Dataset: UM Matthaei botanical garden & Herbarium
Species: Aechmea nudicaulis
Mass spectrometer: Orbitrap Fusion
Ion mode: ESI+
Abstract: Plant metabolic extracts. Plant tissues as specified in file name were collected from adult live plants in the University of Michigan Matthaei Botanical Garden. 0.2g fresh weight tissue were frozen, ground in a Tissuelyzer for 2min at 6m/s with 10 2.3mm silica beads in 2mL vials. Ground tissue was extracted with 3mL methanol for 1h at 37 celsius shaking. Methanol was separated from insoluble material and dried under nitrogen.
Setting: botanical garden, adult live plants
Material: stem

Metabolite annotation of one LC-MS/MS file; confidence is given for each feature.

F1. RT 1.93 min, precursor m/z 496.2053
mz:85.029 ab:242 "C4H5O2+"
mz:91.039 ab:31
mz:97.029 ab:58 "C5H5O2+"
mz:127.039 ab:126
mz:137.060 ab:999 "C8H9O2+"
mz:145.049 ab:237
mz:155.034 ab:156 "C7H7O4+"
mz:155.070 ab:143 "C8H11O3+"
mz:163.060 ab:72 "C6H11O5+"
mz:178.086 ab:37
mz:179.070 ab:54 "C10H11O3+"
mz:181.049 ab:45 "C9H9O4+"
mz:190.086 ab:123 "C11H12NO2+"
mz:221.081 ab:32
mz:245.081 ab:40 "C14H13O4+"
mz:263.091 ab:75 "C14H15O5+"
mz:281.101 ab:45
mz:316.117 ab:30
What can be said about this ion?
C20H34NO13+; most likely C20H30O13 as [M+NH4]+. No structure assigned. (p = 0.97)

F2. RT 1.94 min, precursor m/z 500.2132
mz:83.049 ab:45 "C5H7O+"
mz:127.039 ab:47
mz:137.060 ab:118 "C8H9O2+"
mz:151.075 ab:37
mz:192.102 ab:170 "C11H14NO2+"
mz:238.107 ab:999 "C12H16NO4+"
mz:482.201 ab:31
mz:500.211 ab:35 "precursor"
Identity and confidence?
C23H34NO11+; most likely C23H33NO11 as [M+H]+. No structure assigned. (p = 0.96)

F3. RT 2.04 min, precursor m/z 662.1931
mz:85.029 ab:34
mz:111.044 ab:53 "C6H7O2+"
mz:137.023 ab:836 "C7H5O3+"
mz:139.039 ab:137 "C7H7O3+"
mz:155.034 ab:999 "C7H7O4+"
mz:167.034 ab:893 "C8H7O4+"
mz:281.065 ab:34
mz:299.075 ab:88 "C13H15O8+"
mz:337.358 ab:49
What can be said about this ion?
C27H36NO18+; most likely C27H32O18 as [M+NH4]+. No structure assigned. (p = 0.94)

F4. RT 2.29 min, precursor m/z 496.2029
mz:85.029 ab:238 "C4H5O2+"
mz:97.029 ab:67 "C5H5O2+"
mz:127.039 ab:124
mz:137.023 ab:39
mz:137.060 ab:999 "C8H9O2+"
mz:145.049 ab:183
mz:155.034 ab:318 "C7H7O4+"
mz:155.070 ab:126 "C8H11O3+"
mz:163.059 ab:53 "C6H11O5+"
mz:179.070 ab:54 "C10H11O3+"
mz:203.070 ab:32
mz:221.081 ab:35
mz:263.090 ab:47
mz:281.102 ab:38
mz:346.062 ab:32
Annotation?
C20H34NO13+; most likely C20H30O13 as [M+NH4]+. No structure assigned. (p = 0.98)

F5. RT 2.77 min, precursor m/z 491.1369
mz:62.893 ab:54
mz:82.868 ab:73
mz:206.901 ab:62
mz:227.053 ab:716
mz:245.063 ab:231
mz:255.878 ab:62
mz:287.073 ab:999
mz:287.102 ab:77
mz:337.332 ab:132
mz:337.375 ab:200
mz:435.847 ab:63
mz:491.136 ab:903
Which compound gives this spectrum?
Unassigned.
